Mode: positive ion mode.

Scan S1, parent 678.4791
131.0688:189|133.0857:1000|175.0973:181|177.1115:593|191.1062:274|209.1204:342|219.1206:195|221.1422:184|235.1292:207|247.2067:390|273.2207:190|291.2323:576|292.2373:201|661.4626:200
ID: Composition C35H68NO11+; not identified further. Observed at 400 s.
Peak formulas, by exact mass: m/z 133.0857 C6H13O3+; m/z 175.0973 C8H15O4+; m/z 177.1115 C8H17O4+; m/z 191.1062 C12H15O2+; m/z 209.1204 C15H15N+•; m/z 221.1422 C13H19NO2+•; m/z 247.2067 C17H27O+; m/z 273.2207 C19H29O+; m/z 291.2323 C19H31O2+

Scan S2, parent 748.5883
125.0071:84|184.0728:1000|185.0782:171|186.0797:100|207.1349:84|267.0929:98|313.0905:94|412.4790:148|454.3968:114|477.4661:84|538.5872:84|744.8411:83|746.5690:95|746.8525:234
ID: Lipid: PC 33:0 (C41H82NO8P, [M+H]+). Observed at 586 s.
Peak formulas, by exact mass: m/z 184.0728 C5H15NO4P+; m/z 477.4661 C32H61O2+

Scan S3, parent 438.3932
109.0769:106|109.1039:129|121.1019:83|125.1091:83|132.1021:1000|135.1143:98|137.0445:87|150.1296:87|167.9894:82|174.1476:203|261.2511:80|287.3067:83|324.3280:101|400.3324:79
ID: Composition C27H52NO3+; not identified further. Observed at 551 s.
Candidates for C27H48O3 [M+NH4]+, with the chance of each: 0.06 Cholestane-3,5,6-triol, CC(C)CCCC(C)C1CCC2C3CC(O)C4(O)CC(O)CCC4(C)C3CCC12C; 0.04 5beta-Cholestane-3beta,7alpha,25-triol, CC(CCCC(C)(C)O)C1CCC2C3C(O)CC4CC(O)CCC4(C)C3CCC12C; 0.90 not listed
Peak formulas, by exact mass: m/z 121.1019 C9H13+; m/z 132.1021 C6H14NO2+; m/z 174.1476 C9H20NO2+

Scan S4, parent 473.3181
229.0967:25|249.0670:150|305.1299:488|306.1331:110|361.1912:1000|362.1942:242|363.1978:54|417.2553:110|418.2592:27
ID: Ion C29H46O3P+, likely [M+H]+ of C29H45O3P; structure open. Observed at 535 s.
Candidates for C29H45O3P [M+H]+, with the chance of each: 0.25 CC(C)(C)c1ccc(OP(C)(=O)Oc2ccc(C(C)(C)C)cc2C(C)(C)C)c(C(C)(C)C)c1; 0.14 bis(2,4-ditert-butylphenyl) methyl phosphite, COP(Oc1ccc(C(C)(C)C)cc1C(C)(C)C)Oc1ccc(C(C)(C)C)cc1C(C)(C)C; 0.11 Cc1cc(C(C)(C)C)c(OP(O)Oc2ccc(C(C)(C)C)cc2C(C)(C)C)c(C(C)(C)C)c1; 0.50 not listed
Peak formulas, by exact mass: m/z 249.0670 C13H14O3P+; m/z 305.1299 C17H22O3P+; m/z 361.1912 C21H30O3P+; m/z 417.2553 C25H38O3P+

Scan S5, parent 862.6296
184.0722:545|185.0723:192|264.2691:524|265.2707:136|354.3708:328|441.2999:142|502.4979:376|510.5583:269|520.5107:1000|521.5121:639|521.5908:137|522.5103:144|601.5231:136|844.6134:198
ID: Level 3: PC 42:6 | C50H88NO8P | [M+H]+. Observed at 570 s.
Peak formulas, by exact mass: m/z 184.0722 C5H15NO4P+; m/z 264.2691 C18H34N+; m/z 354.3708 C23H48NO+; m/z 502.4979 C34H64NO+; m/z 510.5583 C34H72NO+; m/z 520.5107 C34H66NO2+

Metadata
Source given for the study: Pseudomonas aeruginosa group
MS platform: maXis
Sample metadata: material: sputum culture in artificial CF medium; setting: pH 6
Data set: WinCF pH Experiments
